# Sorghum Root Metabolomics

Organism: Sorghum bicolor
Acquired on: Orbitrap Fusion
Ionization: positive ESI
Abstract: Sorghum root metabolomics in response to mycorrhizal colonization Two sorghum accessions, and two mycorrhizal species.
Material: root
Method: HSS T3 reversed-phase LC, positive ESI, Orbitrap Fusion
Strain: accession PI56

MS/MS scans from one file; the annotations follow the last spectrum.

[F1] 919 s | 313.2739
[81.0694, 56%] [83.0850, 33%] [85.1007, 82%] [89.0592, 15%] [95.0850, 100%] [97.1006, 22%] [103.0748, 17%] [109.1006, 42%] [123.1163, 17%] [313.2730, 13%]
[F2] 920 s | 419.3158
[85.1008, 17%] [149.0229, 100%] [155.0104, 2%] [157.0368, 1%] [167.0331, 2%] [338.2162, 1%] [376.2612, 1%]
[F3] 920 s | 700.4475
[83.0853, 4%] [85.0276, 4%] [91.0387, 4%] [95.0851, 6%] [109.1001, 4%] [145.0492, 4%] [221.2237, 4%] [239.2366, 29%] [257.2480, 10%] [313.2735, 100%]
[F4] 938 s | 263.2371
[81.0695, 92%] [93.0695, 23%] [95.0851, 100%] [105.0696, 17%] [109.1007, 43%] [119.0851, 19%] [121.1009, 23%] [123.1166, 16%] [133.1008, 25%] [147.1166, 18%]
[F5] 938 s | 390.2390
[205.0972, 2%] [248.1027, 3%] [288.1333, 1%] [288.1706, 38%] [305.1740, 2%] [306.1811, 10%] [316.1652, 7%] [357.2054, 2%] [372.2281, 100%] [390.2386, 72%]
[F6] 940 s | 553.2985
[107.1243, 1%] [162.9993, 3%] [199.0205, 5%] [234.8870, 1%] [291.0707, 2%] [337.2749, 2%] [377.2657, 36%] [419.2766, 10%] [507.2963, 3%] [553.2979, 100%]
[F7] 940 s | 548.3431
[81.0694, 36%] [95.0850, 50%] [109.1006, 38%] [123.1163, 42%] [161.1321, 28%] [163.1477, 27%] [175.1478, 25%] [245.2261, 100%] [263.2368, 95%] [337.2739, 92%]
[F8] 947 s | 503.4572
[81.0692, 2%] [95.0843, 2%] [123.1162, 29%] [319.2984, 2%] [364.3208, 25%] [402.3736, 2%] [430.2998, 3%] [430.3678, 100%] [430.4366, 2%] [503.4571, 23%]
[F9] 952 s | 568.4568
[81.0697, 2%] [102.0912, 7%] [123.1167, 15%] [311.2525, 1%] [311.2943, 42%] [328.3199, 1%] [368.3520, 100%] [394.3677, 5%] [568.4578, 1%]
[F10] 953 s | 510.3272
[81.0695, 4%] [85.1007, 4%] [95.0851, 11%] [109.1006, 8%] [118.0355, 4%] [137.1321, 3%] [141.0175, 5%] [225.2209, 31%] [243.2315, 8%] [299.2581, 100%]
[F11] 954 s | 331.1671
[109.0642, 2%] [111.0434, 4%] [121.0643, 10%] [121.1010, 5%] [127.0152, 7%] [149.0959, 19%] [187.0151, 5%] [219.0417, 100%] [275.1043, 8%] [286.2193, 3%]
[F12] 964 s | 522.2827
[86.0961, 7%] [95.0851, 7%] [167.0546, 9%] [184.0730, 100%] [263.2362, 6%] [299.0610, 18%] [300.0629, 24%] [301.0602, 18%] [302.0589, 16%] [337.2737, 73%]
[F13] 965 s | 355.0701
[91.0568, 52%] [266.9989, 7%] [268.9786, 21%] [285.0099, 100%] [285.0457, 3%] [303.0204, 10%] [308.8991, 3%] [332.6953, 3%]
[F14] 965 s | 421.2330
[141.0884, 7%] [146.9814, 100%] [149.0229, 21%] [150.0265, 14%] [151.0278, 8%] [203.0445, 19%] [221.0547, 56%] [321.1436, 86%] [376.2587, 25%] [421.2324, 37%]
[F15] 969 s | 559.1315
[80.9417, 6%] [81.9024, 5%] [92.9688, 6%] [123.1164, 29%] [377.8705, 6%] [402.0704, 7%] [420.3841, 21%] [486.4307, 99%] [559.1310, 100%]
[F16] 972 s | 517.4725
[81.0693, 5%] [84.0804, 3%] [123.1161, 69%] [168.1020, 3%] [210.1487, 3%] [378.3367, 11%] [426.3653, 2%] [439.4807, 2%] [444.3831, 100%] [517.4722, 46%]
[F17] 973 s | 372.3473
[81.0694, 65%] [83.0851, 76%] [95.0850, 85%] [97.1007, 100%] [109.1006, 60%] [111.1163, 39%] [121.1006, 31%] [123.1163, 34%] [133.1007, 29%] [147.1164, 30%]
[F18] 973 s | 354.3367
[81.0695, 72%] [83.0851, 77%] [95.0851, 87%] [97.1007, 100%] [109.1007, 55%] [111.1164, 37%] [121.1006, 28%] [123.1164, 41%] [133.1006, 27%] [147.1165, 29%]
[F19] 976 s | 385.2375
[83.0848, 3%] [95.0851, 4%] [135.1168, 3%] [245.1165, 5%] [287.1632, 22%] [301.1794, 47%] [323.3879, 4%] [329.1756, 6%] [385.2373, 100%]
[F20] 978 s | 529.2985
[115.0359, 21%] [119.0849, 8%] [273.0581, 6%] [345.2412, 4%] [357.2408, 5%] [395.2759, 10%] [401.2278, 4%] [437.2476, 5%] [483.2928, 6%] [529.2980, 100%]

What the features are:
F1 (313.2739): Composition C19H37O3+; not identified further. Likely class: Glycerolipids.
Annotated peaks: m/z 313.2730 C19H37O3+ precursor; m/z 123.1163 C9H15+; m/z 109.1006 C8H13+; m/z 103.0748 C5H11O2+; m/z 97.1006 C7H13+; m/z 95.0850 C7H11+; m/z 85.1007 C6H13+; m/z 83.0850 C6H11+; m/z 81.0694 C6H9+
F2 (419.3158): Likely formula C26H42O4 ([M+H]+, ion C26H43O4+). Likely class: Benzene and substituted derivatives.
Candidates for C26H42O4 [M+H]+, with the chance of each: Diisononyl phthalate, CC(C)CCCCCCOC(=O)c1ccccc1C(=O)OCCCCCCC(C)C (30%); Dinonyl phthalate, CCCCCCCCCOC(=O)c1ccccc1C(=O)OCCCCCCCCC (6%); Octyl decyl phthalate, CCCCCCCCCCOC(=O)c1ccccc1C(=O)OCCCCCCCC (3%); other (61%)
Annotated peaks: m/z 149.0229 C8H5O3+; m/z 85.1008 C6H13+
F3 (700.4475): Tentative composition C33H66NO14+.
Annotated peaks: m/z 313.2735 C19H37O3+; m/z 239.2366 C16H31O+; m/z 145.0492 C6H9O4+; m/z 95.0851 C7H11+; m/z 91.0387 C3H7O3+; m/z 83.0853 C6H11+
F4 (263.2371): Composition C18H31O+; not identified further. Likely class: Fatty Acyls.
Annotated peaks: m/z 147.1166 C11H15+; m/z 133.1008 C10H13+; m/z 123.1166 C9H15+; m/z 121.1009 C9H13+; m/z 119.0851 C9H11+; m/z 109.1007 C8H13+; m/z 105.0696 C8H9+; m/z 95.0851 C7H11+; m/z 93.0695 C7H9+; m/z 81.0695 C6H9+
F5 (390.2390): Likely formula C21H31N3O4 ([M+H]+, ion C21H32N3O4+).
Candidates for C21H31N3O4 [M+H]+, with the chance of each: CC(C)(C)C(=O)Nc1cc(NC(=O)C(C)(C)C)c2c(c1O)C(C)(C)CC(=O)N2 (in silico) (10%); other (90%)
Annotated peaks: m/z 390.2386 C21H32N3O4+ precursor; m/z 372.2281 C21H30N3O3+; m/z 316.1652 C17H22N3O3+; m/z 306.1811 C16H24N3O3+; m/z 288.1706 C16H22N3O2+
F6 (553.2985): Likely formula C27H46O10 ([M+Na]+, ion C27H46NaO10+).
Candidates for C27H46O10 [M+Na]+, with the chance of each: CCCCCC=CCC=CCCCCCCCC(=O)OCC(O)COC1OC(C(=O)O)C(O)C(O)C1O (20%); other (80%)
Annotated peaks: m/z 553.2979 C27H46NaO10+ precursor; m/z 419.2766 C23H40NaO5+; m/z 377.2657 C21H38NaO4+; m/z 291.0707 C11H15O9+; m/z 199.0205 C6H8NaO6+; m/z 162.9993 C6H4NaO4+
F7 (548.3431): Likely formula C27H46O10 ([M+NH4]+, ion C27H50NO10+).
Annotated peaks: m/z 263.2368 C18H31O+; m/z 245.2261 C18H29+; m/z 175.1478 C13H19+; m/z 163.1477 C12H19+; m/z 161.1321 C12H17+; m/z 123.1163 C9H15+; m/z 109.1006 C8H13+; m/z 95.0850 C7H11+; m/z 81.0694 C6H9+
F8 (503.4572): Formula C32H58N2O2 ([M+H]+), rings plus double bonds: 5. No structure assigned.
Annotated peaks: m/z 503.4571 C32H59N2O2+ precursor; m/z 430.3678 C28H48NO2+; m/z 364.3208 C23H42NO2+; m/z 123.1162 C9H15+
F9 (568.4568): Likely formula C33H61NO6 ([M+H]+, ion C33H62NO6+). Likely class: Fatty Acyls.
Candidates for C33H61NO6 [M+H]+, with the chance of each: CCCCCCCCCCCCCCCCCC(=O)OCCN1C(C)(C)CC(OC(=O)CCC(=O)O)CC1(C)C (in silico) (22%); other (78%)
Annotated peaks: m/z 568.4578 C33H62NO6+ precursor; m/z 394.3677 C25H48NO2+; m/z 368.3520 C23H46NO2+; m/z 311.2943 C20H39O2+; m/z 123.1167 C9H15+; m/z 102.0912 C5H12NO+
F10 (510.3272): Likely formula C24H44O10 ([M+NH4]+, ion C24H48NO10+). Likely class: Fatty Acyls.
Candidates for C24H44O10 [M+NH4]+, with the chance of each: CCCCCCCCCCCCCCC(=O)OCC(O)COC1OC(C(=O)O)C(O)C(O)C1O (in silico) (13%); CCCCCCCCCCCCCCC(=O)OCC(CO)OC1OC(C(=O)O)C(O)C(O)C1O (in silico) (4%); other (83%)
Annotated peaks: m/z 299.2581 C18H35O3+; m/z 243.2315 C15H31O2+; m/z 225.2209 C15H29O+; m/z 141.0175 C6H5O4+; m/z 109.1006 C8H13+; m/z 95.0851 C7H11+; m/z 85.1007 C6H13+
F11 (331.1671): Likely formula C16H27O5P ([M+H]+, ion C16H28O5P+).
Candidates for C16H27O5P [M+H]+, with the chance of each: (3,5-ditert-butyl-4-hydroxyphenyl) dimethyl phosphate, COP(=O)(OC)Oc1cc(C(C)(C)C)c(O)c(C(C)(C)C)c1 (50%); other (50%)
Annotated peaks: m/z 275.1043 C12H20O5P+; m/z 219.0417 C8H12O5P+; m/z 187.0151 C7H8O4P+; m/z 149.0959 C10H13O+; m/z 127.0152 C2H8O4P+; m/z 121.1010 C9H13+; m/z 121.0643 C8H9O+; m/z 111.0434 C6H7O2+
F12 (522.2827): Likely formula C24H44NO9P ([M+H]+, ion C24H45NO9P+). Likely class: Glycerophospholipids.
Annotated peaks: m/z 263.2362 C18H31O+; m/z 184.0730 C5H15NO4P+; m/z 167.0546 C5H11O6+; m/z 95.0851 C7H11+; m/z 86.0961 C5H12N+
F13 (355.0701): Not annotated.
F14 (421.2330): Likely formula C18H39O7P ([M+Na]+, ion C18H39NaO7P+). Likely class: Organic phosphoric acids and derivatives.
Candidates for C18H39O7P [M+Na]+, with the chance of each: Tri(butoxyethyl)phosphate, CCCCOCCOP(=O)(OCCOCCCC)OCCOCCCC (17%); other (83%)
Annotated peaks: m/z 421.2324 C18H39NaO7P+ precursor; m/z 321.1436 C12H27NaO6P+; m/z 221.0547 C6H15NaO5P+; m/z 203.0445 C6H13NaO4P+; m/z 146.9814 C2H5NaO4P+; m/z 141.0884 C6H14NaO2+
F15 (559.1315): Not annotated.
F16 (517.4725): Best formula C33H60N2O2 as [M+H]+; not identified further.
Annotated peaks: m/z 517.4722 C33H61N2O2+ precursor; m/z 444.3831 C29H50NO2+; m/z 123.1161 C9H15+; m/z 81.0693 C6H9+
F17 (372.3473): Composition C22H46NO3+; not identified further.
Annotated peaks: m/z 147.1164 C11H15+; m/z 133.1007 C10H13+; m/z 123.1163 C9H15+; m/z 121.1006 C9H13+; m/z 111.1163 C8H15+; m/z 109.1006 C8H13+; m/z 97.1007 C7H13+; m/z 95.0850 C7H11+; m/z 83.0851 C6H11+; m/z 81.0694 C6H9+
F18 (354.3367): Composition C22H44NO2+; not identified further.
Annotated peaks: m/z 147.1165 C11H15+; m/z 133.1006 C10H13+; m/z 123.1164 C9H15+; m/z 121.1006 C9H13+; m/z 111.1164 C8H15+; m/z 109.1007 C8H13+; m/z 97.1007 C7H13+; m/z 95.0851 C7H11+; m/z 83.0851 C6H11+; m/z 81.0695 C6H9+
F19 (385.2375): Tentative composition C24H33O4+.
Annotated peaks: m/z 385.2373 C24H33O4+ precursor; m/z 301.1794 C19H25O3+; m/z 287.1632 C18H23O3+; m/z 245.1165 C15H17O3+; m/z 135.1168 C10H15+; m/z 95.0851 C7H11+; m/z 83.0848 C6H11+
F20 (529.2985): Likely formula C25H46O10 ([M+Na]+, ion C25H46NaO10+).
Annotated peaks: m/z 529.2980 C25H46NaO10+ precursor; m/z 483.2928 C24H44NaO8+; m/z 395.2759 C21H40NaO5+; m/z 357.2408 C23H33O3+; m/z 345.2412 C22H33O3+; m/z 273.0581 C9H14NaO8+; m/z 119.0849 C9H11+; m/z 115.0359 C3H8NaO3+
